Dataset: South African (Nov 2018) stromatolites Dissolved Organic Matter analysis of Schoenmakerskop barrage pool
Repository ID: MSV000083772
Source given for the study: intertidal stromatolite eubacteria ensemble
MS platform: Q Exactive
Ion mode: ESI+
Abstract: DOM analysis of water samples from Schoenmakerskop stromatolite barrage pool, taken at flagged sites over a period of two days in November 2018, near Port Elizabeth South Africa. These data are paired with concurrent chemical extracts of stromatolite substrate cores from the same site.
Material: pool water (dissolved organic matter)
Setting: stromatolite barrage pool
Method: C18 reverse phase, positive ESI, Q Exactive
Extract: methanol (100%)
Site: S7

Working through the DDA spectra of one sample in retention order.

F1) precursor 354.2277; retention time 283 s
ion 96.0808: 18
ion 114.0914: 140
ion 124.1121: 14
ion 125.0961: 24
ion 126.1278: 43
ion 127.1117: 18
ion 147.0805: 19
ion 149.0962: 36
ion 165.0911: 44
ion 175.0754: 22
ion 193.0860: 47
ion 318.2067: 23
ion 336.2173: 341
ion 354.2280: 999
Ion C19H32NO5+, likely [M+H]+ of C19H31NO5; structure open. Estimated probability 0.96.
Fragment ions: 354.2280: C19H32NO5+ (precursor); 336.2173: C19H30NO4+ loss of H2O; 318.2067: C19H28NO3+ loss of 2 H2O; 193.0860: C11H13O3+; 175.0754: C11H11O2+; 165.0911: C10H13O2+; 149.0962: C10H13O+; 147.0805: C10H11O+; 127.1117: C8H15O+; 126.1278: C8H16N+; 125.0961: C8H13O+; 124.1121: C8H14N+; 114.0914: C6H12NO+; 96.0808: C6H10N+

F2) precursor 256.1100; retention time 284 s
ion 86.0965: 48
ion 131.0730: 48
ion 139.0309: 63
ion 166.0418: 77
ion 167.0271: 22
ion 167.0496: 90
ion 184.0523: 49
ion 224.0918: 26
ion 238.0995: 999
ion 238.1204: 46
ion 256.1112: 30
C13H18ClNO2, seen as [M+H]+. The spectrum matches Radafaxine, CC1NC(C)(C)COC1(O)c1cccc(Cl)c1 (MSI level 2). Ambiguous: hydroxybupropion (CC(NC(C)(C)CO)C(=O)c1cccc(Cl)c1) fits too.
Fragment ions: 256.1112: C13H19ClNO2+ (precursor); 238.0995: C13H17ClNO+ loss of H2O; 184.0523: C9H11ClNO+ loss of C4H8O; 166.0418: C9H9ClN+ loss of C4H10O2; 139.0309: C8H8Cl+

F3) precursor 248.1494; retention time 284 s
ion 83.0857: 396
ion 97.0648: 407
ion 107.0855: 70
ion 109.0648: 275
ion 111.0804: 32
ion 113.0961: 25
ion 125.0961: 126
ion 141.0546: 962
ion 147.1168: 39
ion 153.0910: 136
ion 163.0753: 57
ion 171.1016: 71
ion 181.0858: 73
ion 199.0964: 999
Ion C11H22NO5+, likely [M+NH4]+ of C11H18O5; structure open. Estimated probability 0.99.
Fragment ions: 199.0964: C10H15O4+ loss of CH7NO; 181.0858: C10H13O3+ loss of CH9NO2; 171.1016: C9H15O3+ loss of C2H7NO2; 163.0753: C10H11O2+ loss of CH11NO3; 153.0910: C9H13O2+ loss of C2H9NO3; 125.0961: C8H13O+; 109.0648: C7H9O+; 107.0855: C8H11+; 97.0648: C6H9O+; 83.0857: C6H11+

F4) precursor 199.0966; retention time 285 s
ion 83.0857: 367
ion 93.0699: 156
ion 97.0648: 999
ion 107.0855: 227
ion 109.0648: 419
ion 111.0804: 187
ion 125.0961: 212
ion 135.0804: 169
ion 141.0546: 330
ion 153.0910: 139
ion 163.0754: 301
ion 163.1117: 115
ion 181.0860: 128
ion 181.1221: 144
The ion is C10H15O4+. Estimated probability 1.00.
Fragment ions: 181.0860: C10H13O3+ loss of H2O; 163.0754: C10H11O2+ loss of 2 H2O; 153.0910: C9H13O2+ loss of CH2O2; 141.0546: C7H9O3+ loss of C3H6O; 125.0961: C8H13O+ loss of C2H2O3; 111.0804: C7H11O+ loss of C3H4O3; 109.0648: C7H9O+ loss of C3H6O3; 107.0855: C8H11+ loss of C2H4O4; 97.0648: C6H9O+; 93.0699: C7H9+; 83.0857: C6H11+

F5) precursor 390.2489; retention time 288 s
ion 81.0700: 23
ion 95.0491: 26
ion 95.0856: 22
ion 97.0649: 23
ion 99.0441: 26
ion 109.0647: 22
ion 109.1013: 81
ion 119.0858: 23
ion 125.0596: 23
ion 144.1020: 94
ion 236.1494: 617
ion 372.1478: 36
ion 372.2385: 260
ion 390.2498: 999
Ion formula probably C19H36NO7+. Estimated probability 0.59.
Fragment ions: 390.2498: C19H36NO7+ (precursor); 372.2385: C19H34NO6+ loss of H2O; 236.1494: C10H22NO5+; 144.1020: C7H14NO2+; 109.1013: C8H13+; 99.0441: C5H7O2+; 95.0491: C6H7O+

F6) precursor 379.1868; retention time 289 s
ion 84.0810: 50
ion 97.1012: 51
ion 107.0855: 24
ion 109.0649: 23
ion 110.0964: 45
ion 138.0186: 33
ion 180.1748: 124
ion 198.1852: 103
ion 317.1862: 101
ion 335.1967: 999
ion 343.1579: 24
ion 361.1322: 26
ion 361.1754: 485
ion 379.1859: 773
Ion formula probably C19H27N2O6+. Estimated probability 0.53.
Fragment ions: 379.1859: C19H27N2O6+ (precursor); 361.1754: C19H25N2O5+ loss of H2O; 335.1967: C18H27N2O4+ loss of CO2; 317.1862: C18H25N2O3+ loss of CH2O3; 180.1748: C12H22N+; 110.0964: C7H12N+; 97.1012: C7H13+; 84.0810: C5H10N+

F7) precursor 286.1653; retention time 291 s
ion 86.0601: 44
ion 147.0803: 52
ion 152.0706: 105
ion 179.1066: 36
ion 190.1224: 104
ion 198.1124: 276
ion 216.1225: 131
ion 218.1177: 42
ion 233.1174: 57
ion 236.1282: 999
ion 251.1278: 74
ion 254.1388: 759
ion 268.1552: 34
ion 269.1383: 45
The ion is C14H24NO5+. Estimated probability 1.00.
Fragment ions: 269.1383: C14H21O5+ loss of NH3; 254.1388: C13H20NO4+ loss of CH4O; 251.1278: C14H19O4+ loss of H2O + NH3; 236.1282: C13H18NO3+ loss of CH6O2; 233.1174: C14H17O3+ loss of 2 H2O + NH3; 218.1177: C13H16NO2+ loss of CH8O3; 216.1225: C10H18NO4+ loss of C4H6O; 198.1124: C10H16NO3+ loss of C4H8O2; 190.1224: C12H16NO+ loss of C2H8O4; 152.0706: C8H10NO2+; 147.0803: C10H11O+; 86.0601: C4H8NO+

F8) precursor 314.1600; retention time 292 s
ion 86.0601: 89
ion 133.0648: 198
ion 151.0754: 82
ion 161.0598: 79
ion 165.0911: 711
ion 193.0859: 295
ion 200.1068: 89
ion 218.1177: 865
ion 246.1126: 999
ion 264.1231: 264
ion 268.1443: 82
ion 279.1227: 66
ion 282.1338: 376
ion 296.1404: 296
The ion is C15H24NO6+. Estimated probability 0.99.
Fragment ions: 282.1338: C14H20NO5+ loss of CH4O; 279.1227: C15H19O5+ loss of H2O + NH3; 264.1231: C14H18NO4+ loss of CH6O2; 246.1126: C14H16NO3+ loss of CH8O3; 218.1177: C13H16NO2+ loss of C2H8O4; 200.1068: C13H14NO+; 193.0859: C11H13O3+; 165.0911: C10H13O2+; 161.0598: C10H9O2+; 151.0754: C9H11O2+; 133.0648: C9H9O+; 86.0601: C4H8NO+

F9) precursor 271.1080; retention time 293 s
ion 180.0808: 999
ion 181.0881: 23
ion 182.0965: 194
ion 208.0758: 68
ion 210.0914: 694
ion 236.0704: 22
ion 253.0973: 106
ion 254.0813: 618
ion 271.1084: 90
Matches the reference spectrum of 10,11-Dihydro-10,11-dihydroxycarbamazepine. Formula C15H14N2O3, ion [M+H]+, structure NC(=O)N1c2ccccc2C(O)C(O)c2ccccc21.
Fragment ions: 271.1084: C15H15N2O3+ (precursor); 254.0813: C15H12NO3+ loss of NH3; 253.0973: C15H13N2O2+ loss of H2O; 236.0704: C15H10NO2+ loss of H2O + NH3; 210.0914: C14H12NO+ loss of CH3NO2; 208.0758: C14H10NO+ loss of CH5NO2; 182.0965: C13H12N+ loss of C2H3NO3; 180.0808: C13H10N+ loss of C2H5NO3

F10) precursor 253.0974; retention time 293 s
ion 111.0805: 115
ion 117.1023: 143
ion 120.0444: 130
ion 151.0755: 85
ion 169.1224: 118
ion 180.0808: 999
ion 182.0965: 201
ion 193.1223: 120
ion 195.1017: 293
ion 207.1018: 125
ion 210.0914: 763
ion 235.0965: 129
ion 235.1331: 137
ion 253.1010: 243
Ion C15H13N2O2+, likely [M+H]+ of C15H12N2O2; structure open. Estimated probability 0.92.
Fragment ions: 210.0914: C14H12NO+ loss of HNCO; 182.0965: C13H12N+ loss of C2HNO2; 180.0808: C13H10N+ loss of C2H3NO2; 120.0444: C7H6NO+
Chance of each structure for C15H12N2O2 [M+H]+: 21% Oxcarbazepine, NC(=O)N1c2ccccc2CC(=O)c2ccccc21; 7% Carbamazepine-10,11-epoxide, NC(=O)N1c2ccccc2C2OC2c2ccccc21; 5% NC(=O)N1C2=CC3OC3C=C2C=Cc2ccccc21; 67% something else

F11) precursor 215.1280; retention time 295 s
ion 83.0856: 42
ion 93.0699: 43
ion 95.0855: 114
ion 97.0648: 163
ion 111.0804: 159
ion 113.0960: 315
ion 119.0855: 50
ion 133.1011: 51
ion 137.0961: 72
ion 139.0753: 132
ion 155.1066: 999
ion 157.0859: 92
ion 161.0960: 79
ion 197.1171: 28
The ion is C11H19O4+. Estimated probability 1.00.
Fragment ions: 161.0960: C11H13O+ loss of 3 H2O; 157.0859: C8H13O3+ loss of C3H6O; 155.1066: C9H15O2+ loss of C2H4O2; 139.0753: C8H11O2+ loss of C3H8O2; 137.0961: C9H13O+ loss of C2H6O3; 119.0855: C9H11+ loss of C2H8O4; 113.0960: C7H13O+; 111.0804: C7H11O+; 97.0648: C6H9O+; 95.0855: C7H11+; 93.0699: C7H9+; 83.0856: C6H11+

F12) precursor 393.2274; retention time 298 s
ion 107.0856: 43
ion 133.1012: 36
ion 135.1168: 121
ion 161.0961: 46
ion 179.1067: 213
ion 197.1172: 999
The ion is C22H33O6+. Estimated probability 1.00.
Fragment ions: 197.1172: C11H17O3+; 179.1067: C11H15O2+; 161.0961: C11H13O+; 135.1168: C10H15+; 107.0856: C8H11+

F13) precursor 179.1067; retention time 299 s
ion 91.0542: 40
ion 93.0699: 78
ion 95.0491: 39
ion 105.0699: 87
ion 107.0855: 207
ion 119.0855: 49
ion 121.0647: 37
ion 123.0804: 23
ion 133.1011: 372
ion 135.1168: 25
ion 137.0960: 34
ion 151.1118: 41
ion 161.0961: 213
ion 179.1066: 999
The ion is C11H15O2+. Possibly formed in the source. Estimated probability 1.00.
Fragment ions: 179.1066: C11H15O2+ (precursor); 161.0961: C11H13O+ loss of H2O; 151.1118: C10H15O+ loss of CO; 137.0960: C9H13O+ loss of C2H2O; 135.1168: C10H15+ loss of CO2; 121.0647: C8H9O+ loss of C3H6O; 119.0855: C9H11+ loss of C2H4O2; 107.0855: C8H11+ loss of C3H4O2; 105.0699: C8H9+ loss of C3H6O2; 95.0491: C6H7O+ loss of C5H8O; 93.0699: C7H9+ loss of C4H6O2; 91.0542: C7H7+ loss of C4H8O2

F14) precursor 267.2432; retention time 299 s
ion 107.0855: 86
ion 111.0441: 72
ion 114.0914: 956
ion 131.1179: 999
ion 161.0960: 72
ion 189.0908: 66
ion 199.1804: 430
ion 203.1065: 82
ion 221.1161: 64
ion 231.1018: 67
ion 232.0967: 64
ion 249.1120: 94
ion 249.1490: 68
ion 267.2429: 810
Ion C16H31N2O+, likely [M+H]+ of C16H30N2O; structure open. Estimated probability 0.99.
Fragment ions: 267.2429: C16H31N2O+ (precursor); 199.1804: C11H23N2O+ loss of C5H8; 131.1179: C6H15N2O+; 114.0914: C6H12NO+; 107.0855: C8H11+

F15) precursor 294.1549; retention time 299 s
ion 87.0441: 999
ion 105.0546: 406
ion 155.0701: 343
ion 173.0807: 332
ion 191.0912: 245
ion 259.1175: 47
The ion is C12H24NO7+. Estimated probability 1.00.
Fragment ions: 259.1175: C12H19O6+ loss of H2O + NH3; 191.0912: C8H15O5+; 173.0807: C8H13O4+; 155.0701: C8H11O3+; 105.0546: C4H9O3+; 87.0441: C4H7O2+

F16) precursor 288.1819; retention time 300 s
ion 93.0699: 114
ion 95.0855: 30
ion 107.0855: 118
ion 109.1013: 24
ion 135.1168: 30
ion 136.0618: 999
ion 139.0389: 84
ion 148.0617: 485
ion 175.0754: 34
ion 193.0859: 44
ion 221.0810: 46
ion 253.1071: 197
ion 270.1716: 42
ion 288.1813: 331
Level 4: C15H21N5O | [M+H]+.
Fragment ions: 288.1813: C15H22N5O+ (precursor); 270.1716: C15H20N5+ loss of H2O; 148.0617: C6H6N5+; 136.0618: C5H6N5+; 107.0855: C8H11+; 93.0699: C7H9+

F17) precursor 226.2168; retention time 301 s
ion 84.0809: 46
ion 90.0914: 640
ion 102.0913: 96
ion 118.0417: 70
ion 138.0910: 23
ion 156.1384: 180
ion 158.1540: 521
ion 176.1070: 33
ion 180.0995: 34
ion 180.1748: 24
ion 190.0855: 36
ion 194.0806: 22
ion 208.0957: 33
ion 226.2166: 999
The ion is C14H28NO+. Estimated probability 0.99.
Fragment ions: 226.2166: C14H28NO+ (precursor); 158.1540: C9H20NO+ loss of C5H8; 156.1384: C9H18NO+ loss of C5H10; 102.0913: C5H12NO+; 90.0914: C4H12NO+; 84.0809: C5H10N+

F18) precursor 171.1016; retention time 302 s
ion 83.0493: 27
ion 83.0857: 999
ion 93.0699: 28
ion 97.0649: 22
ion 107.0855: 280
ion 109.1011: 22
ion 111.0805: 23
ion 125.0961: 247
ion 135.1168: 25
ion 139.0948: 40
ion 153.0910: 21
The ion is C9H15O3+. Class: Lactones. Estimated probability 1.00.
Fragment ions: 125.0961: C8H13O+ loss of CH2O2; 107.0855: C8H11+ loss of CH2O2 + H2O; 83.0857: C6H11+ loss of C3H4O3

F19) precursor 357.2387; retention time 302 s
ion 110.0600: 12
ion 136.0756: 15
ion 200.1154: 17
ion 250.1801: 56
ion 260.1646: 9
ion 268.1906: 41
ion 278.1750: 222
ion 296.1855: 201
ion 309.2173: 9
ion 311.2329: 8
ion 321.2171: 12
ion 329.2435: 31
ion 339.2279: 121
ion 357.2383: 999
The ion is C18H33N2O5+. Estimated probability 1.00.
Fragment ions: 357.2383: C18H33N2O5+ (precursor); 339.2279: C18H31N2O4+ loss of H2O; 329.2435: C17H33N2O4+ loss of CO; 321.2171: C18H29N2O3+ loss of 2 H2O; 296.1855: C16H26NO4+ loss of C2H7NO; 278.1750: C16H24NO3+ loss of C2H9NO2; 268.1906: C15H26NO3+ loss of C3H7NO2; 260.1646: C16H22NO2+ loss of C2H11NO3; 250.1801: C15H24NO2+; 136.0756: C8H10NO+; 110.0600: C6H8NO+

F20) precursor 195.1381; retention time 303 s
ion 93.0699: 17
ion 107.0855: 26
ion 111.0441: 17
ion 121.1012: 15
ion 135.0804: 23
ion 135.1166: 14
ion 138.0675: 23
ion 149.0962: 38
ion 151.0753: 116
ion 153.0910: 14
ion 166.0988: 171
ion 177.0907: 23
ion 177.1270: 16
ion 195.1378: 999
The ion is C12H19O2+. Estimated probability 1.00.
Fragment ions: 195.1378: C12H19O2+ (precursor); 177.1270: C12H17O+ loss of H2O; 166.0988: C10H14O2+•; 153.0910: C9H13O2+ loss of C3H6; 151.0753: C9H11O2+ loss of C3H8; 149.0962: C10H13O+ loss of C2H6O; 138.0675: C8H10O2+•; 135.1166: C10H15+ loss of C2H4O2; 111.0441: C6H7O2+ loss of C6H12; 107.0855: C8H11+ loss of C4H8O2; 93.0699: C7H9+

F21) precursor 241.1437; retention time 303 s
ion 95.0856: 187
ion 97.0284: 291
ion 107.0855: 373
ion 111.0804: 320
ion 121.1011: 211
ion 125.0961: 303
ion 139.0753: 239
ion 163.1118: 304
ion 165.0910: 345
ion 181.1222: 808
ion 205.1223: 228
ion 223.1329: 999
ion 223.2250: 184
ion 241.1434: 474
Ion C13H21O4+, likely [M+H]+ of C13H20O4; structure open. Estimated probability 0.95.
Fragment ions: 241.1434: C13H21O4+ (precursor); 223.1329: C13H19O3+ loss of H2O; 205.1223: C13H17O2+ loss of 2 H2O; 181.1222: C11H17O2+ loss of C2H4O2; 165.0910: C10H13O2+ loss of C3H8O2; 163.1118: C11H15O+ loss of C2H6O3; 139.0753: C8H11O2+; 125.0961: C8H13O+; 111.0804: C7H11O+; 107.0855: C8H11+; 97.0284: C5H5O2+; 95.0856: C7H11+

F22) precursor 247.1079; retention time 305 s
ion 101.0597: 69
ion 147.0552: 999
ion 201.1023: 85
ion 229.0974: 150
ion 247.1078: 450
Ion C13H15N2O3+, likely [M+H]+ of C13H14N2O3; structure open. Estimated probability 0.98.
Fragment ions: 247.1078: C13H15N2O3+ (precursor); 229.0974: C13H13N2O2+ loss of H2O; 201.1023: C12H13N2O+ loss of CH2O2; 147.0552: C8H7N2O+; 101.0597: C5H9O2+
Chance of each structure for C13H14N2O3 [M+H]+: 6% 5-(4-oxoquinazolin-3-yl)pentanoic acid, O=C(O)CCCCn1cnc2ccccc2c1=O; 4% 2,2-dimethyl-3-(4-oxoquinazolin-3-yl)propanoic acid, CC(C)(Cn1cnc2ccccc2c1=O)C(=O)O; 90% something else

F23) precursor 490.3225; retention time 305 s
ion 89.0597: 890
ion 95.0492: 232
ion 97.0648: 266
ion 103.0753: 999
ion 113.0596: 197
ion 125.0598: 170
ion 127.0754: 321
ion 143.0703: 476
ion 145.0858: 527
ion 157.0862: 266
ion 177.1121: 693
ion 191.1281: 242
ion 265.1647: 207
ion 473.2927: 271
Ion C21H48NO11+, likely [M+NH4]+ of C21H44O11; structure open. Class: Organooxygen compounds. Estimated probability 0.99.
Fragment ions: 265.1647: C12H25O6+; 191.1281: C9H19O4+; 177.1121: C8H17O4+; 157.0862: C8H13O3+; 143.0703: C7H11O3+; 127.0754: C7H11O2+; 125.0598: C7H9O2+; 113.0596: C6H9O2+; 103.0753: C5H11O2+; 97.0648: C6H9O+; 95.0492: C6H7O+; 89.0597: C4H9O2+

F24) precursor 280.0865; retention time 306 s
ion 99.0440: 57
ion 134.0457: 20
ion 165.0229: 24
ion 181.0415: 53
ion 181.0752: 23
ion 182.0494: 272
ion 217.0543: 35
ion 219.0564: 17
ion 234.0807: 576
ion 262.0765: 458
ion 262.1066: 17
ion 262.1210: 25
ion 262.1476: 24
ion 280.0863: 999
Ion C11H14N5O2S+, likely [M+H]+ of C11H13N5O2S; structure open. Class: Imidazopyrimidines. Estimated probability 0.97.
Fragment ions: 280.0863: C11H14N5O2S+ (precursor); 262.0765: C11H12N5OS+ loss of H2O; 234.0807: C10H12N5S+ loss of CH2O2; 217.0543: C10H9N4S+ loss of CH5NO2; 182.0494: C6H8N5S+ loss of C5H6O2; 165.0229: C6H5N4S+; 99.0440: C5H7O2+
Chance of each structure for C11H13N5O2S [M+H]+: 22% CSc1nc(NCC=C(C)C(=O)O)c2[nH]cnc2n1 (in silico); 78% something else

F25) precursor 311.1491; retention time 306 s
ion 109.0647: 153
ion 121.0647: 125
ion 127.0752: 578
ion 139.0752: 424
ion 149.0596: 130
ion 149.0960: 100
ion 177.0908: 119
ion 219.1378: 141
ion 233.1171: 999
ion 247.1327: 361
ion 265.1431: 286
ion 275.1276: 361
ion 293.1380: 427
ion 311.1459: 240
Ion C16H23O6+, likely [M+H]+ of C16H22O6; structure open. Estimated probability 0.93.
Fragment ions: 311.1459: C16H23O6+ (precursor); 293.1380: C16H21O5+ loss of H2O; 275.1276: C16H19O4+ loss of 2 H2O; 265.1431: C15H21O4+ loss of CH2O2; 247.1327: C15H19O3+ loss of CH2O2 + H2O; 233.1171: C14H17O3+ loss of C2H6O3; 219.1378: C14H19O2+ loss of C2H4O4; 177.0908: C11H13O2+; 149.0960: C10H13O+; 149.0596: C9H9O2+; 139.0752: C8H11O2+; 127.0752: C7H11O2+; 121.0647: C8H9O+; 109.0647: C7H9O+

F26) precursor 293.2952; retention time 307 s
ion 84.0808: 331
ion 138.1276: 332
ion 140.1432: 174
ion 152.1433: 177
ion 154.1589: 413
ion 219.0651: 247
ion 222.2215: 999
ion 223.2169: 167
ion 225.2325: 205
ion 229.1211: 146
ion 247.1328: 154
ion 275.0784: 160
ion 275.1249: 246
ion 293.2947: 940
The ion is C19H37N2+. Estimated probability 0.93.
Fragment ions: 293.2947: C19H37N2+ (precursor); 225.2325: C14H29N2+ loss of C5H8; 223.2169: C14H27N2+ loss of C5H10; 222.2215: C15H28N+ loss of C4H9N; 154.1589: C10H20N+; 152.1433: C10H18N+; 140.1432: C9H18N+; 138.1276: C9H16N+; 84.0808: C5H10N+

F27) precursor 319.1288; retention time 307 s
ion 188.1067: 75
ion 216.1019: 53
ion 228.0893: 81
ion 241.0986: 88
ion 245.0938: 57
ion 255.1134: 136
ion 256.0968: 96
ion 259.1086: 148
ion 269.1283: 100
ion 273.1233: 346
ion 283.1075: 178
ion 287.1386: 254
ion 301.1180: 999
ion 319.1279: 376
Ion C16H19N2O5+, likely [M+H]+ of C16H18N2O5; structure open. Estimated probability 0.89.
Fragment ions: 319.1279: C16H19N2O5+ (precursor); 301.1180: C16H17N2O4+ loss of H2O; 283.1075: C16H15N2O3+ loss of 2 H2O; 273.1233: C15H17N2O3+ loss of CH2O2; 259.1086: C14H15N2O3+ loss of C2H4O2; 256.0968: C15H14NO3+ loss of CH5NO2; 255.1134: C15H15N2O2+ loss of CH2O2 + H2O; 216.1019: C13H14NO2+; 188.1067: C12H14NO+

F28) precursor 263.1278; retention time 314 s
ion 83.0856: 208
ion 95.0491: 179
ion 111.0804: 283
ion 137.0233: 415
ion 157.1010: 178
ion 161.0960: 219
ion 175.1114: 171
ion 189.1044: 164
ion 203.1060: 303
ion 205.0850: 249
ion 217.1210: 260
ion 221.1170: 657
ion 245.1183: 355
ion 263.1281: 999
The ion is C15H19O4+. Estimated probability 1.00.
Fragment ions: 263.1281: C15H19O4+ (precursor); 221.1170: C13H17O3+ loss of C2H2O; 205.0850: C12H13O3+ loss of C3H6O; 203.1060: C13H15O2+ loss of C2H4O2; 175.1114: C12H15O+ loss of C3H4O3; 161.0960: C11H13O+; 157.1010: C12H13+; 137.0233: C7H5O3+; 111.0804: C7H11O+; 95.0491: C6H7O+; 83.0856: C6H11+

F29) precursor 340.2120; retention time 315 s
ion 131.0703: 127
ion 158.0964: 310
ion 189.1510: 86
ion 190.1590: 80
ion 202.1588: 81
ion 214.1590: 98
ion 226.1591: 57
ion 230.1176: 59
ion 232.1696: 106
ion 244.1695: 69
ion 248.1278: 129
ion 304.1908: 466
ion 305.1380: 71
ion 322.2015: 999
Ion C18H30NO5+, likely [M+H]+ of C18H29NO5; structure open. Estimated probability 0.98.
Fragment ions: 322.2015: C18H28NO4+ loss of H2O; 304.1908: C18H26NO3+ loss of 2 H2O; 244.1695: C16H22NO+ loss of C2H8O4; 232.1696: C15H22NO+; 226.1591: C16H20N+; 214.1590: C15H20N+; 202.1588: C14H20N+; 190.1590: C13H20N+; 158.0964: C11H12N+; 131.0703: C6H11O3+

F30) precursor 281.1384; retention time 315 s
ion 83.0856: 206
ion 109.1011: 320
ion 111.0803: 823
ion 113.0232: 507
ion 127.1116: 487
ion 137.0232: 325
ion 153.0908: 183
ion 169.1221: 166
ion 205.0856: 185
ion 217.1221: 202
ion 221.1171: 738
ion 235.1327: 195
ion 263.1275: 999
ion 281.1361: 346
Ion C15H21O5+, likely [M+H]+ of C15H20O5; structure open. Estimated probability 0.94.
Fragment ions: 281.1361: C15H21O5+ (precursor); 263.1275: C15H19O4+ loss of H2O; 235.1327: C14H19O3+ loss of CH2O2; 221.1171: C13H17O3+ loss of C2H4O2; 217.1221: C14H17O2+ loss of CH2O2 + H2O; 205.0856: C12H13O3+ loss of C3H8O2; 169.1221: C10H17O2+; 153.0908: C9H13O2+; 137.0232: C7H5O3+; 127.1116: C8H15O+; 113.0232: C5H5O3+; 111.0803: C7H11O+; 109.1011: C8H13+; 83.0856: C6H11+
